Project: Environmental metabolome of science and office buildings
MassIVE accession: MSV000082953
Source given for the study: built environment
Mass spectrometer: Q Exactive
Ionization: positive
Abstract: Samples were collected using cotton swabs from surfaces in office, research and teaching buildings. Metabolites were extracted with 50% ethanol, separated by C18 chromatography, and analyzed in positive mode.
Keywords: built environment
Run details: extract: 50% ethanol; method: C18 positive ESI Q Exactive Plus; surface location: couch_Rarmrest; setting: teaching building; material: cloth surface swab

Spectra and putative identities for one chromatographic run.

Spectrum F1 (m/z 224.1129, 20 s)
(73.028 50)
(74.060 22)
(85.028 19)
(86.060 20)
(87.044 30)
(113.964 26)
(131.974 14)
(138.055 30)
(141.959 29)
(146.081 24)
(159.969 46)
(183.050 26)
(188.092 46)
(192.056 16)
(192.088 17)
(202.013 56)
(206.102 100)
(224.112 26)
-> Ion C8H18NO6+, likely [M+H]+ of C8H17NO6; structure open. (p = 0.96).
Peaks:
73.028 C3H5O2+
74.060 C3H8NO+
85.028 C4H5O2+
86.060 C4H8NO+
87.044 C4H7O2+
138.055 C7H8NO2+ loss of CH10O4
146.081 C6H12NO3+ loss of C2H6O3
188.092 C8H14NO4+ loss of 2 H2O
206.102 C8H16NO5+ loss of H2O
224.112 C8H18NO6+ precursor

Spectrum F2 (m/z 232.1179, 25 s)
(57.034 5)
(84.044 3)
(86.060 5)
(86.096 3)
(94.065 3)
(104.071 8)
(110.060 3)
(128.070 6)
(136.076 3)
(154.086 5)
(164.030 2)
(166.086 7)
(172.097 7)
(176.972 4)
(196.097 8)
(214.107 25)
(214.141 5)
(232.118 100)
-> Ion C10H18NO5+, likely [M+H]+ of C10H17NO5; structure open. (p = 0.72).
Peaks:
57.034 C3H5O+
84.044 C4H6NO+
86.060 C4H8NO+
86.096 C5H12N+
94.065 C6H8N+
104.071 C4H10NO2+
110.060 C6H8NO+
128.070 C6H10NO2+
136.076 C8H10NO+ loss of C2H8O4
154.086 C8H12NO2+ loss of C2H6O3
166.086 C9H12NO2+ loss of CH6O3
172.097 C8H14NO3+ loss of C2H4O2
196.097 C10H14NO3+ loss of 2 H2O
214.107 C10H16NO4+ loss of H2O
232.118 C10H18NO5+ precursor

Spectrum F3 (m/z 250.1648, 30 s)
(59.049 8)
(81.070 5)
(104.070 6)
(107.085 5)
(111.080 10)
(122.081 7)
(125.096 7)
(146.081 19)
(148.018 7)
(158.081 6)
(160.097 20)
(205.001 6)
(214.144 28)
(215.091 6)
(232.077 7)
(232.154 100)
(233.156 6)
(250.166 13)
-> Ion C11H24NO5+, likely [M+H]+ of C11H23NO5; structure open. (p = 0.83).
Peaks:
59.049 C3H7O+
81.070 C6H9+
104.070 C4H10NO2+
107.085 C8H11+
111.080 C7H11O+
122.081 C4H12NO3+
125.096 C8H13O+
146.081 C6H12NO3+
160.097 C7H14NO3+ loss of C4H10O2
214.144 C11H20NO3+ loss of 2 H2O
232.154 C11H22NO4+ loss of H2O
250.166 C11H24NO5+ precursor

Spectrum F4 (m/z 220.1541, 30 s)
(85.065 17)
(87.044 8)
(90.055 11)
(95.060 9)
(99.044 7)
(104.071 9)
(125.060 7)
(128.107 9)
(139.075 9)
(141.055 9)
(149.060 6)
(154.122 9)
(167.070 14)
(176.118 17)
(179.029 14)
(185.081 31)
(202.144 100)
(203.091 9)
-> Ion C10H22NO4+, likely [M+H]+ of C10H21NO4; structure open. (p = 0.93).
Peaks:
85.065 C5H9O+
87.044 C4H7O2+
90.055 C3H8NO2+
99.044 C5H7O2+
104.071 C4H10NO2+
125.060 C7H9O2+ loss of C3H13NO2
128.107 C7H14NO+ loss of C3H8O3
139.075 C8H11O2+ loss of C2H11NO2
154.122 C9H16NO+ loss of CH6O3
202.144 C10H20NO3+ loss of H2O
Ranked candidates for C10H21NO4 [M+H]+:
Miglustat, CCCCN1CC(O)C(O)C(O)C1CO 0.11
something else 0.89

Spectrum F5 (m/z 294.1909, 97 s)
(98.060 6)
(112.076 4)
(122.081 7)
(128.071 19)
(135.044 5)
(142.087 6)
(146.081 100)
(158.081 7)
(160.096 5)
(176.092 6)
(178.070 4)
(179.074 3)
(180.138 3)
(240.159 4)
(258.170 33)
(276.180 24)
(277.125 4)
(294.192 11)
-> Ion C13H28NO6+, likely [M+H]+ of C13H27NO6; structure open. (p = 0.96).
Peaks:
98.060 C5H8NO+
122.081 C4H12NO3+
128.071 C6H10NO2+
135.044 C8H7O2+
142.087 C7H12NO2+
146.081 C6H12NO3+
158.081 C7H12NO3+
160.096 C7H14NO3+
176.092 C7H14NO4+
178.070 C6H12NO5+
258.170 C13H24NO4+ loss of 2 H2O
276.180 C13H26NO5+ loss of H2O
294.192 C13H28NO6+ precursor

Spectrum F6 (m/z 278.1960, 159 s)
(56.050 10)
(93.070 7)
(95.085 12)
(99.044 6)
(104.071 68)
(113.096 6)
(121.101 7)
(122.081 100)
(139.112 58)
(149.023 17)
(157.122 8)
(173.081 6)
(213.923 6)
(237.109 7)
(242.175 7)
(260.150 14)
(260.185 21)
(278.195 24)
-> Composition C13H28NO5+; not identified further. (p = 1.00).
Peaks:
56.050 C3H6N+
93.070 C7H9+
95.085 C7H11+
99.044 C5H7O2+
104.071 C4H10NO2+
113.096 C7H13O+
121.101 C9H13+
122.081 C4H12NO3+
139.112 C9H15O+
157.122 C9H17O2+
242.175 C13H24NO3+ loss of 2 H2O
260.185 C13H26NO4+ loss of H2O
278.195 C13H28NO5+ precursor

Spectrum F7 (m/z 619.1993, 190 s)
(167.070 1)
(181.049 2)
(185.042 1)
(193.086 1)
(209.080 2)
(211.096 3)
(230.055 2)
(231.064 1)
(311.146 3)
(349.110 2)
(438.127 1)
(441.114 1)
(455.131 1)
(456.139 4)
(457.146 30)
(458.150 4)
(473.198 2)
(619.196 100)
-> Ion C28H36NaO14+, likely [M+Na]+ of C28H36O14; structure open. (p = 0.95).
Peaks:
181.049 C9H9O4+
193.086 C11H13O3+
209.080 C11H13O4+
211.096 C11H15O4+
311.146 C14H24NaO6+
349.110 C12H22NaO10+
441.114 C21H22NaO9+
456.139 C22H25NaO9+•
457.146 C22H26NaO9+
619.196 C28H36NaO14+ precursor
Ranked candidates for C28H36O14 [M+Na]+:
COc1cc(C(=O)C2COC(c3cc(OC)c(OC4OC(CO)C(O)C(O)C4O)c(OC)c3)C2CO)cc(OC)c1O 0.16
COc1cc(C=CCO)cc(OC)c1OC(CO)C(=O)c1cc(OC)c(OC2OC(CO)C(O)C(O)C2O)c(OC)c1 (in silico) 0.06
something else 0.78

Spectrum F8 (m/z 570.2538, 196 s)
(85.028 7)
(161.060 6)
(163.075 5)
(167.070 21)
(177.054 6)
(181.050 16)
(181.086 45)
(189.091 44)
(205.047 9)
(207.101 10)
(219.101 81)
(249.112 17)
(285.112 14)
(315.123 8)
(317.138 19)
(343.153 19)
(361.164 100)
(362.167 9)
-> Ion C27H40NO12+, likely [M+NH4]+ of C27H36O12; structure open. (p = 0.94).
Peaks:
85.028 C4H5O2+
161.060 C10H9O2+
163.075 C10H11O2+
167.070 C9H11O3+
177.054 C10H9O3+
181.050 C9H9O4+
181.086 C10H13O3+
189.091 C12H13O2+
207.101 C12H15O3+
219.101 C13H15O3+
249.112 C14H17O4+
285.112 C17H17O4+
315.123 C18H19O5+
317.138 C18H21O5+
343.153 C20H23O5+
361.164 C20H25O6+

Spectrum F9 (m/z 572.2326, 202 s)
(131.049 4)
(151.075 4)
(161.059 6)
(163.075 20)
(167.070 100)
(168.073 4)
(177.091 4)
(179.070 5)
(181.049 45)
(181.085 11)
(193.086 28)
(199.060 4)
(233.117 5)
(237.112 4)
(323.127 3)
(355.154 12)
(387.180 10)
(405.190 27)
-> Ion C26H38NO13+, likely [M+NH4]+ of C26H34O13; structure open. (p = 0.93).
Peaks:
161.059 C10H9O2+
163.075 C10H11O2+
167.070 C9H11O3+
177.091 C11H13O2+
179.070 C10H11O3+
181.049 C9H9O4+
181.085 C10H13O3+
193.086 C11H13O3+
199.060 C9H11O5+
233.117 C14H17O3+
237.112 C13H17O4+
387.180 C22H27O6+
405.190 C22H29O7+

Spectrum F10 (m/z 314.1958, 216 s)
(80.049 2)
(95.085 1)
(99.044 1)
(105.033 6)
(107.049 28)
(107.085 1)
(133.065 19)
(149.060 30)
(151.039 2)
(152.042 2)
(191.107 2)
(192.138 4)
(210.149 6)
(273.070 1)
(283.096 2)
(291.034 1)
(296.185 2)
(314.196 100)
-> Ion C16H28NO5+, likely [M+NH4]+ of C16H24O5; structure open. (p = 0.75).
Peaks:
95.085 C7H11+
99.044 C5H7O2+
105.033 C7H5O+
107.049 C7H7O+
107.085 C8H11+
133.065 C9H9O+
149.060 C9H9O2+
151.039 C8H7O3+
192.138 C12H18NO+
210.149 C12H20NO2+
296.185 C16H26NO4+ loss of H2O
314.196 C16H28NO5+ precursor

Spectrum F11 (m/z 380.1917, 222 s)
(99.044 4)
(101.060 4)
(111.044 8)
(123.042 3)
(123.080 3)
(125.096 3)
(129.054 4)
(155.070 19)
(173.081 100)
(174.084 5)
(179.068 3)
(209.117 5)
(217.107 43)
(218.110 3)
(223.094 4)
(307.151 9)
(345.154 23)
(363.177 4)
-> Ion C16H30NO9+, likely [M+NH4]+ of C16H26O9; structure open. (p = 0.95).
Peaks:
99.044 C5H7O2+
111.044 C6H7O2+
155.070 C8H11O3+
173.081 C8H13O4+
217.107 C10H17O5+
345.154 C16H25O8+ loss of H2O + NH3
Ranked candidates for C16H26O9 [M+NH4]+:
O=C(O)CCCCC(=O)OCCOCCOC(=O)CCCCC(=O)O 0.22
something else 0.78

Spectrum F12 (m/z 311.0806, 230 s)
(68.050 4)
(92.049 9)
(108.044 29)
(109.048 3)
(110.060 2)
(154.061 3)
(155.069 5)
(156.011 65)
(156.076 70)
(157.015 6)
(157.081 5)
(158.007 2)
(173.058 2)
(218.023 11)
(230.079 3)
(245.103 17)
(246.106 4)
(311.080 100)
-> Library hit: Sulfadimethoxine; C12H14N4O4S; [M+H]+; COc1cc(NS(=O)(=O)c2ccc(N)cc2)nc(OC)n1. The spectrum does not separate it from Sulfadoxine (COc1ncnc(NS(=O)(=O)c2ccc(N)cc2)c1OC). (Benzenoids > Benzene and substituted derivatives).
Peaks:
92.049 C6H6N+
108.044 C6H6NO+
110.060 C6H8NO+
154.061 C6H8N3O2+
156.011 C6H6NO2S+
156.076 C6H10N3O2+
218.023 C6H8N3O4S+ loss of C6H7N
245.103 C12H13N4O2+ loss of H2O2S
311.080 C12H15N4O4S+ precursor

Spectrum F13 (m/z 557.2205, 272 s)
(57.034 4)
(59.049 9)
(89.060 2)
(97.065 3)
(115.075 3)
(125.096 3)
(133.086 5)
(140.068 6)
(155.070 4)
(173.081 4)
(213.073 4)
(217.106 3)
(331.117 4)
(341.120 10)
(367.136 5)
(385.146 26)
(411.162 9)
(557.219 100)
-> Ion C24H38NaO13+, likely [M+Na]+ of C24H38O13; structure open. Likely class: Carboxylic acids and derivatives. (p = 0.98).
Peaks:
57.034 C3H5O+
59.049 C3H7O+
89.060 C4H9O2+
97.065 C6H9O+
115.075 C6H11O2+
125.096 C8H13O+
133.086 C6H13O3+
155.070 C8H11O3+
173.081 C8H13O4+
213.073 C8H14NaO5+
217.106 C10H17O5+
341.120 C14H22NaO8+
367.136 C16H24NaO8+
385.146 C16H26NaO9+
411.162 C18H28NaO9+
557.219 C24H38NaO13+ precursor

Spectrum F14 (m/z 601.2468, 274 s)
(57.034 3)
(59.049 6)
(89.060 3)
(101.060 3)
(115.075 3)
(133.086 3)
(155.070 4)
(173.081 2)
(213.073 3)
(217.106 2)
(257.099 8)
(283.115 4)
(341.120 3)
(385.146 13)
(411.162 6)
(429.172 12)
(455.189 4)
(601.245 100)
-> Ion C26H42NaO14+, likely [M+Na]+ of C26H42O14; structure open. Likely class: Carboxylic acids and derivatives. (p = 0.93).
Peaks:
57.034 C3H5O+
59.049 C3H7O+
89.060 C4H9O2+
101.060 C5H9O2+
115.075 C6H11O2+
133.086 C6H13O3+
155.070 C8H11O3+
173.081 C8H13O4+
213.073 C8H14NaO5+
217.106 C10H17O5+
257.099 C10H18NaO6+
283.115 C12H20NaO6+
341.120 C14H22NaO8+
385.146 C16H26NaO9+
411.162 C18H28NaO9+
429.172 C18H30NaO10+
455.189 C20H32NaO10+
601.245 C26H42NaO14+ precursor
Ranked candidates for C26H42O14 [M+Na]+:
O=C(O)CCCCC(=O)OCCOCCOC(=O)CCCCC(=O)OCCOCCOC(=O)CCCCC(=O)O (in silico) 0.09
O=C(CCCCC(=O)OCCOC(=O)CCCCC(=O)OCCOC(=O)CCCCC(=O)OCCO)OCCO (in silico) 0.03
something else 0.88

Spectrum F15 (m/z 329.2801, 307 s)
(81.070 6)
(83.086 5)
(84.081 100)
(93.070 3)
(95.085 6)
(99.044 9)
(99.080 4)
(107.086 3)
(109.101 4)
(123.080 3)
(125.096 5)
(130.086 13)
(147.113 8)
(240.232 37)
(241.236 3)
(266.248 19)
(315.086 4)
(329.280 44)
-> Ion C18H37N2O3+, likely [M+H]+ of C18H36N2O3; structure open. Likely class: Carboxylic acids and derivatives. (p = 0.88).
Peaks:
81.070 C6H9+
83.086 C6H11+
84.081 C5H10N+
95.085 C7H11+
99.044 C5H7O2+
109.101 C8H13+
125.096 C8H13O+
130.086 C6H12NO2+
147.113 C6H15N2O2+
240.232 C15H30NO+ loss of C3H7NO2
266.248 C17H32NO+ loss of CH5NO2
329.280 C18H37N2O3+ precursor
Ranked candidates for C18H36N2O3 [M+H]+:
Lauroyl Lysine, CCCCCCCCCCCC(=O)NCCCCC(N)C(=O)O 0.26
Lys-C12:0, CCCCCCCCCCCC(=O)NC(CCCCN)C(=O)O 0.08
something else 0.66

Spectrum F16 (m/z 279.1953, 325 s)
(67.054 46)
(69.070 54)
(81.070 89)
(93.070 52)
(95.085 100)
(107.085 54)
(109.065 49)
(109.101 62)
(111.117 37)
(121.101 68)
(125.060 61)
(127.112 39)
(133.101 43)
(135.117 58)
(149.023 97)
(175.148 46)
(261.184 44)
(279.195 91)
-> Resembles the [M+H]+ spectrum of b-Caryophyllene oxide (C=C1CCC2OC2(C)CCC2C1CC2(C)C, m/z 221.1900); the precursor differs by +C2H2O2. That gives C17H26O3 ([M+H]+). The scaffold is a hypothesis.
Peaks:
67.054 C5H7+
69.070 C5H9+
81.070 C6H9+
93.070 C7H9+
95.085 C7H11+
107.085 C8H11+
109.065 C7H9O+
109.101 C8H13+
111.117 C8H15+
121.101 C9H13+
125.060 C7H9O2+
133.101 C10H13+
135.117 C10H15+
175.148 C13H19+
261.184 C17H25O2+ loss of H2O
279.195 C17H27O3+ precursor

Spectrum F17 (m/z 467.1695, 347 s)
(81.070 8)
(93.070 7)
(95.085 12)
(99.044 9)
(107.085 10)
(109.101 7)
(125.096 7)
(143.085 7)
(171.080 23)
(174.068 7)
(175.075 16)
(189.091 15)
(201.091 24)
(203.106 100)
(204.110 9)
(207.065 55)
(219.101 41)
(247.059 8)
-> Formula only (level 4): ion C26H27O8+; adduct uncertain.
Peaks:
81.070 C6H9+
93.070 C7H9+
95.085 C7H11+
99.044 C5H7O2+
107.085 C8H11+
109.101 C8H13+
125.096 C8H13O+
143.085 C11H11+
171.080 C12H11O+
175.075 C11H11O2+
189.091 C12H13O2+
201.091 C13H13O2+
203.106 C13H15O2+
207.065 C11H11O4+
219.101 C13H15O3+
247.059 C13H11O5+

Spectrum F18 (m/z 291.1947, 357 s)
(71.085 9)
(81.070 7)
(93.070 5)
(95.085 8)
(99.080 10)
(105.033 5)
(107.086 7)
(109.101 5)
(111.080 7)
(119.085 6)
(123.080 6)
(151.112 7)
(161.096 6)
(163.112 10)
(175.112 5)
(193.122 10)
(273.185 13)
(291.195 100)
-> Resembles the [M+H-H2O]+ spectrum of FA 18:3;O (m/z 277.2162); the precursor differs by +O -H2. Ion formula C18H27O3+. The link is tentative.
Peaks:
71.085 C5H11+
81.070 C6H9+
93.070 C7H9+
95.085 C7H11+
99.080 C6H11O+
105.033 C7H5O+
107.086 C8H11+
109.101 C8H13+
111.080 C7H11O+
119.085 C9H11+
123.080 C8H11O+
151.112 C10H15O+
161.096 C11H13O+
163.112 C11H15O+
175.112 C12H15O+
193.122 C12H17O2+ loss of C6H10O
273.185 C18H25O2+ loss of H2O
291.195 C18H27O3+ precursor

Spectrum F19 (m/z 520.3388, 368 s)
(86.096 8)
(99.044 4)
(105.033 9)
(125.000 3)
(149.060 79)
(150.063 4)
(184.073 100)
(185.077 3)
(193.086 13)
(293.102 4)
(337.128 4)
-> Ion C26H51NO7P+, likely [M+H]+ of C26H50NO7P; structure open. Likely class: Glycerophospholipids. (p = 0.90).
Peaks:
86.096 C5H12N+
99.044 C5H7O2+
105.033 C7H5O+
149.060 C9H9O2+
184.073 C5H15NO4P+
193.086 C11H13O3+

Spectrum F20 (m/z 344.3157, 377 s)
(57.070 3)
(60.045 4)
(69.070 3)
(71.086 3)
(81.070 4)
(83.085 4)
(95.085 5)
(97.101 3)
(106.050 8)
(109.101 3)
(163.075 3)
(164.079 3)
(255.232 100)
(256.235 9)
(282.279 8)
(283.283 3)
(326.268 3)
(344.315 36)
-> Ion C20H42NO3+, likely [M]+ of C20H42NO3; structure open. (p = 0.72).
Peaks:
60.045 C2H6NO+
81.070 C6H9+
95.085 C7H11+
106.050 C3H8NO3+
255.232 C16H31O2+ loss of C4H11NO
282.279 C18H36NO+ loss of C2H6O2
344.315 C20H42NO3+ precursor
Ranked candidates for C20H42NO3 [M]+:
CCCCCCCCCCCCCC(=O)OCC[N+](C)(C)CCO (in silico) 0.13
something else 0.87

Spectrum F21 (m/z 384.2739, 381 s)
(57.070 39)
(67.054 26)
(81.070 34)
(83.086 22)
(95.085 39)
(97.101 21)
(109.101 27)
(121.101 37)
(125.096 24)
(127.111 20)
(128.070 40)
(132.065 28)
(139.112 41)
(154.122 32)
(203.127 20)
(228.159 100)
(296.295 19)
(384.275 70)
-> Composition C21H38NO5+; not identified further. (p = 0.94).
Peaks:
57.070 C4H9+
67.054 C5H7+
81.070 C6H9+
83.086 C6H11+
95.085 C7H11+
97.101 C7H13+
109.101 C8H13+
121.101 C9H13+
125.096 C8H13O+
127.111 C8H15O+
128.070 C6H10NO2+
132.065 C5H10NO3+
139.112 C9H15O+
154.122 C9H16NO+
203.127 C10H19O4+
228.159 C12H22NO3+
296.295 C19H38NO+ loss of C2O4
384.275 C21H38NO5+ precursor

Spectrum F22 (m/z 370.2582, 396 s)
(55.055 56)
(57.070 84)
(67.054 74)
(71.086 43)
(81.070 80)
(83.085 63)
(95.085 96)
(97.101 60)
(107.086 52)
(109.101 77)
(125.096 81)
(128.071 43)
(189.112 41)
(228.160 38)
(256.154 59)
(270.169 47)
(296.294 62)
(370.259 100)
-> Ion C20H36NO5+, likely [M+H]+ of C20H35NO5; structure open. (p = 0.72).
Peaks:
55.055 C4H7+
57.070 C4H9+
67.054 C5H7+
71.086 C5H11+
81.070 C6H9+
83.085 C6H11+
95.085 C7H11+
97.101 C7H13+
107.086 C8H11+
109.101 C8H13+
125.096 C8H13O+
128.071 C6H10NO2+
189.112 C9H17O4+
228.160 C12H22NO3+
256.154 C13H22NO4+
270.169 C14H24NO4+
370.259 C20H36NO5+ precursor

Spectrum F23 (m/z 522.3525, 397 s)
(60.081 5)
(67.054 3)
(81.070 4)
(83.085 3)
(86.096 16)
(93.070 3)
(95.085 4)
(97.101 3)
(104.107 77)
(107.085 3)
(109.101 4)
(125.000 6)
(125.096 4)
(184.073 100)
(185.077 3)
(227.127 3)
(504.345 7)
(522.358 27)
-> Composition C26H53NO7P+; not identified further. Likely class: Glycerophospholipids. (p = 1.00).
Peaks:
60.081 C3H10N+
81.070 C6H9+
86.096 C5H12N+
104.107 C5H14NO+
125.000 C2H6O4P+
125.096 C8H13O+
184.073 C5H15NO4P+
504.345 C26H51NO6P+ loss of H2O
522.358 C26H53NO7P+ precursor

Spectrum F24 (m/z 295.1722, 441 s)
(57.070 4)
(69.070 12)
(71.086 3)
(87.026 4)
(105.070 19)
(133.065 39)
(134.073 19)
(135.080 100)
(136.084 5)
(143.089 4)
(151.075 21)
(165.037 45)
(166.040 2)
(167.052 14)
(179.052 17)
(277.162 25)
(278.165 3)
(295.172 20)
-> Tentative composition C17H27O2S+. (p = 0.79).
Peaks:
57.070 C4H9+
69.070 C5H9+
87.026 C4H7S+
105.070 C8H9+
133.065 C9H9O+
134.073 C9H10O+•
135.080 C9H11O+
151.075 C9H11O2+
165.037 C9H9OS+
167.052 C9H11OS+
179.052 C10H11OS+
277.162 C17H25OS+ loss of H2O
295.172 C17H27O2S+ precursor

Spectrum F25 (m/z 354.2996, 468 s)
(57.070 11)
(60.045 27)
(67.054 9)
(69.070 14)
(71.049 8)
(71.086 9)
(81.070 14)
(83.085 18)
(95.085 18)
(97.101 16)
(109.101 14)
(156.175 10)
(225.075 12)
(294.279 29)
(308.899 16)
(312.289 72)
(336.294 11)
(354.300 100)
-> Composition C21H40NO3+; not identified further. (p = 0.98).
Peaks:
57.070 C4H9+
60.045 C2H6NO+
67.054 C5H7+
69.070 C5H9+
71.049 C4H7O+
71.086 C5H11+
81.070 C6H9+
83.085 C6H11+
95.085 C7H11+
97.101 C7H13+
109.101 C8H13+
156.175 C10H22N+
294.279 C19H36NO+ loss of C2H4O2
312.289 C19H38NO2+ loss of C2H2O
354.300 C21H40NO3+ precursor

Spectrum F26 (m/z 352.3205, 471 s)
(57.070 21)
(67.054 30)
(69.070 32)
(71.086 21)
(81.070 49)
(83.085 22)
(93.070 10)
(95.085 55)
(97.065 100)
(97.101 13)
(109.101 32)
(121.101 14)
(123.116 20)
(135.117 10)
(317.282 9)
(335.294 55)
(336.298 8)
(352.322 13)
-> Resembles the [M+H]+ spectrum of FA 22:1 amide (m/z 338.3417); the precursor differs by +O -H2. That gives C22H41NO2 ([M+H]+). Treat the relationship as a lead only.
Peaks:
57.070 C4H9+
67.054 C5H7+
69.070 C5H9+
71.086 C5H11+
81.070 C6H9+
83.085 C6H11+
93.070 C7H9+
95.085 C7H11+
97.065 C6H9O+
97.101 C7H13+
109.101 C8H13+
121.101 C9H13+
123.116 C9H15+
135.117 C10H15+
335.294 C22H39O2+ loss of NH3
352.322 C22H42NO2+ precursor

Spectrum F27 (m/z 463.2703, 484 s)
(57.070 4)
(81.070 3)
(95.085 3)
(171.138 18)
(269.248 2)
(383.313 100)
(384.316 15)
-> Ion C21H44NaO7S+, likely [M+Na]+ of C21H44O7S; structure open. (p = 0.95).
Peaks:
171.138 C10H19O2+
383.313 C21H44NaO4+ loss of SO3
Ranked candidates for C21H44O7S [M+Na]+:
2-[2-(2-pentadecoxyethoxy)ethoxy]ethyl hydrogen sulfate, CCCCCCCCCCCCCCCOCCOCCOCCOS(=O)(=O)O 0.10
something else 0.90

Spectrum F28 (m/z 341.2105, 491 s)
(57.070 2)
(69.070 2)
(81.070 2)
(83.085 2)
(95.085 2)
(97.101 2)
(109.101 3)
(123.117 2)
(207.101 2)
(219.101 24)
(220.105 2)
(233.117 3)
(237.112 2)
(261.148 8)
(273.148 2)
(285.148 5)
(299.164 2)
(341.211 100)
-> Composition C22H29O3+; not identified further. (p = 1.00).
Peaks:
57.070 C4H9+
69.070 C5H9+
81.070 C6H9+
83.085 C6H11+
95.085 C7H11+
97.101 C7H13+
109.101 C8H13+
123.117 C9H15+
207.101 C12H15O3+
219.101 C13H15O3+
233.117 C14H17O3+
261.148 C16H21O3+ loss of C6H8
273.148 C17H21O3+ loss of C5H8
285.148 C18H21O3+ loss of C4H8
299.164 C19H23O3+ loss of C3H6
341.211 C22H29O3+ precursor

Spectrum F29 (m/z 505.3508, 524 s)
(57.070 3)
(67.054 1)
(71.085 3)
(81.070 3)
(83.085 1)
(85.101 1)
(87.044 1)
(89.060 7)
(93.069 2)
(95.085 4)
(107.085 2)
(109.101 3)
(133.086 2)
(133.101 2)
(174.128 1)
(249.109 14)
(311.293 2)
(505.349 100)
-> Ion C28H50NaO6+, likely [M+Na]+ of C28H50O6; structure open. (p = 0.93).
Peaks:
57.070 C4H9+
67.054 C5H7+
71.085 C5H11+
81.070 C6H9+
83.085 C6H11+
85.101 C6H13+
87.044 C4H7O2+
93.069 C7H9+
95.085 C7H11+
107.085 C8H11+
109.101 C8H13+
133.101 C10H13+
249.109 C12H18NaO4+
311.293 C20H39O2+
505.349 C28H50NaO6+ precursor

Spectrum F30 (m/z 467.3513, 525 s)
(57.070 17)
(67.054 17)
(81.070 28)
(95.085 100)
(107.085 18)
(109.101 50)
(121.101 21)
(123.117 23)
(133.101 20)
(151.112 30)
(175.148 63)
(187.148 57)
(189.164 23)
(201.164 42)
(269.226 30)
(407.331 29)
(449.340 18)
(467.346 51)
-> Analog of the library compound (CC(=CCCC(C)C1CCC2(C)C3=CCC4C(C)(C)C(=O)CCC4(C)C3CCC12C)C(=O)O); mass difference +12.0000, +C. Ion C31H47O3+, neutral C31H46O3. Treat the relationship as a lead only.
Peaks:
67.054 C5H7+
81.070 C6H9+
95.085 C7H11+
107.085 C8H11+
109.101 C8H13+
121.101 C9H13+
123.117 C9H15+
133.101 C10H13+
175.148 C13H19+
187.148 C14H19+
189.164 C14H21+
201.164 C15H21+
449.340 C31H45O2+ loss of H2O

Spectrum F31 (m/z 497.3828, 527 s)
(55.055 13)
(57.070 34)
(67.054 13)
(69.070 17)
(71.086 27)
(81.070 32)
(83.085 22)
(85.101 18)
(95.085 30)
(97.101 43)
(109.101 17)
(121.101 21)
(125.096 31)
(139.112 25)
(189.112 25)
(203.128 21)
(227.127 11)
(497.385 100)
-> Best formula C29H52O6 as [M+H]+; not identified further.
Peaks:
55.055 C4H7+
57.070 C4H9+
67.054 C5H7+
69.070 C5H9+
71.086 C5H11+
81.070 C6H9+
83.085 C6H11+
85.101 C6H13+
95.085 C7H11+
97.101 C7H13+
109.101 C8H13+
121.101 C9H13+
125.096 C8H13O+
139.112 C9H15O+
189.112 C9H17O4+
203.128 C10H19O4+
227.127 C12H19O4+
497.385 C29H53O6+ precursor
